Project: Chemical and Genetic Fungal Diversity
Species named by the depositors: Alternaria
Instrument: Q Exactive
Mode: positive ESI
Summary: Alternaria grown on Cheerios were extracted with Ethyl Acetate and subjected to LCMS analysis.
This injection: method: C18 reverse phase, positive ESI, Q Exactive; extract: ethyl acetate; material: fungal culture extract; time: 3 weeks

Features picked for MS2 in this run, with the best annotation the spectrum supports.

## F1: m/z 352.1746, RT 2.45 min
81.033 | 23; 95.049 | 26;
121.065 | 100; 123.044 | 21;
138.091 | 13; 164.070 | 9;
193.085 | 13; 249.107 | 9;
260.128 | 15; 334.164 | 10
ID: Ion C18H26NO6+, likely [M+H]+ of C18H25NO6; structure open. Likely class: Phenols.
Ranked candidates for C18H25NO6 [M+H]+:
- CC(O)C(O)C(O)C(O)C=CC=CC(=O)NCCc1ccc(O)cc1 (in silico): 0.21
- none of these: 0.79
Assigned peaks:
- 81.033: C5H5O+
- 95.049: C6H7O+
- 121.065: C8H9O+
- 123.044: C7H7O2+
- 138.091: C8H12NO+
- 164.070: C9H10NO2+
- 193.085: C11H13O3+
- 260.128: C15H18NO3+
- 334.164: C18H24NO5+

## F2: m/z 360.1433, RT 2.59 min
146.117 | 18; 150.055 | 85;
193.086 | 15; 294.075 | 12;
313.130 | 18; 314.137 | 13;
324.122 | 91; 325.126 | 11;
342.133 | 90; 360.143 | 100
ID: Ion C19H22NO6+, likely [M+H]+ of C19H21NO6; structure open.
Assigned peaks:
- 146.117: C7H16NO2+
- 150.055: C8H8NO2+
- 193.086: C11H13O3+
- 294.075: C17H12NO4+
- 313.130: C18H19NO4+•
- 314.137: C18H20NO4+
- 324.122: C19H18NO4+
- 342.133: C19H20NO5+
- 360.143: precursor

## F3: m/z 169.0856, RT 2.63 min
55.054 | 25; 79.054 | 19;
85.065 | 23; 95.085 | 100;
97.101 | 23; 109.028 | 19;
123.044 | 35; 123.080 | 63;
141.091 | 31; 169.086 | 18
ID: Ion C9H13O3+, likely [M+H]+ of C9H12O3; structure open.
Ranked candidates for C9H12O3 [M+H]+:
- methylhexahydrophthalic anhydride, CC12CCCCC1C(=O)OC2=O: 0.07
- 3-[(E)-but-1-enyl]-4-methyloxolane-2,5-dione, CCC=CC1C(=O)OC(=O)C1C: 0.05
- none of these: 0.88
Assigned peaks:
- 55.054: C4H7+
- 79.054: C6H7+
- 85.065: C5H9O+
- 95.085: C7H11+
- 97.101: C7H13+
- 109.028: C6H5O2+
- 123.044: C7H7O2+
- 123.080: C8H11O+
- 141.091: C8H13O2+
- 169.086: precursor

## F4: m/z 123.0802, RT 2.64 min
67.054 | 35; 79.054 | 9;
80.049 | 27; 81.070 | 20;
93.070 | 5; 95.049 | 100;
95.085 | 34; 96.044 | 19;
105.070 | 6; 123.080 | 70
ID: The ion is C8H11O+. Possibly an in-source product of F3.
Assigned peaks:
- 67.054: C5H7+
- 79.054: C6H7+
- 81.070: C6H9+
- 93.070: C7H9+
- 95.049: C6H7O+
- 95.085: C7H11+
- 105.070: C8H9+
- 123.080: precursor

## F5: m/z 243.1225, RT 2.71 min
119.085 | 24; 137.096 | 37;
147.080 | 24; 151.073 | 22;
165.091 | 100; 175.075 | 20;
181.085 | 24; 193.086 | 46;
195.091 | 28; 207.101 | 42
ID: Ion C12H19O5+, likely [M+H]+ of C12H18O5; structure open.
Ranked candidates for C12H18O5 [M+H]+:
- COC(=O)C1=COC(C)C2C(C)OC(O)CC12: 0.22
- COC(=O)C1=COC(O)C2(C)C1CC(O)C2C: 0.06
- none of these: 0.72
Assigned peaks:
- 119.085: C9H11+
- 137.096: C9H13O+
- 147.080: C10H11O+
- 165.091: C10H13O2+
- 175.075: C11H11O2+
- 181.085: C10H13O3+
- 193.086: C11H13O3+
- 207.101: C12H15O3+

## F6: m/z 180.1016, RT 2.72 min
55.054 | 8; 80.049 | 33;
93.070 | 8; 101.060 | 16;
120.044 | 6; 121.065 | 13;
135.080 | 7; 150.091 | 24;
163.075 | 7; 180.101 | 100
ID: The ion is C10H14NO2+.
Assigned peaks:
- 55.054: C4H7+
- 80.049: C5H6N+
- 93.070: C7H9+
- 101.060: C5H9O2+
- 120.044: C7H6NO+
- 121.065: C8H9O+
- 135.080: C9H11O+
- 150.091: C9H12NO+
- 163.075: C10H11O2+
- 180.101: precursor

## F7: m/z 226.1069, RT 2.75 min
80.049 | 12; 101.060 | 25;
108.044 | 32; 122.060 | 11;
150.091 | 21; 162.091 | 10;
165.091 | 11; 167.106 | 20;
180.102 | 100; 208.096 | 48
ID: Ion C11H16NO4+, likely [M+H]+ of C11H15NO4; structure open.
Ranked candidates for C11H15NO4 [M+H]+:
- 5-[2-formyl-5-(hydroxymethyl)pyrrol-1-yl]pentanoic acid, O=Cc1ccc(CO)n1CCCCC(=O)O (in silico): 0.11
- none of these: 0.89
Assigned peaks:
- 80.049: C5H6N+
- 101.060: C5H9O2+
- 108.044: C6H6NO+
- 122.060: C7H8NO+
- 150.091: C9H12NO+
- 162.091: C10H12NO+
- 165.091: C10H13O2+
- 167.106: C10H15O2+
- 180.102: C10H14NO2+
- 208.096: C11H14NO3+

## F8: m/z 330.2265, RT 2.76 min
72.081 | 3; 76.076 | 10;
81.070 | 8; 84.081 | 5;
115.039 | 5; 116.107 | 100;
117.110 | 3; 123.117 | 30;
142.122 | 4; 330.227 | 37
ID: Ion C17H32NO5+, likely [M+H]+ of C17H31NO5; structure open. Likely class: Fatty Acyls.
Ranked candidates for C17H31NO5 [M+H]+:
- COCCN1C(C)(C)CC(OC(=O)CCCC(=O)O)CC1(C)C (in silico): 0.09
- COCCN1C(C)(C)CC(OC(=O)CCC(=O)OC)CC1(C)C (in silico): 0.06
- none of these: 0.85
Assigned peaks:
- 76.076: C3H10NO+
- 81.070: C6H9+
- 84.081: C5H10N+
- 115.039: C5H7O3+
- 116.107: C6H14NO+
- 123.117: C9H15+
- 142.122: C8H16NO+
- 330.227: precursor
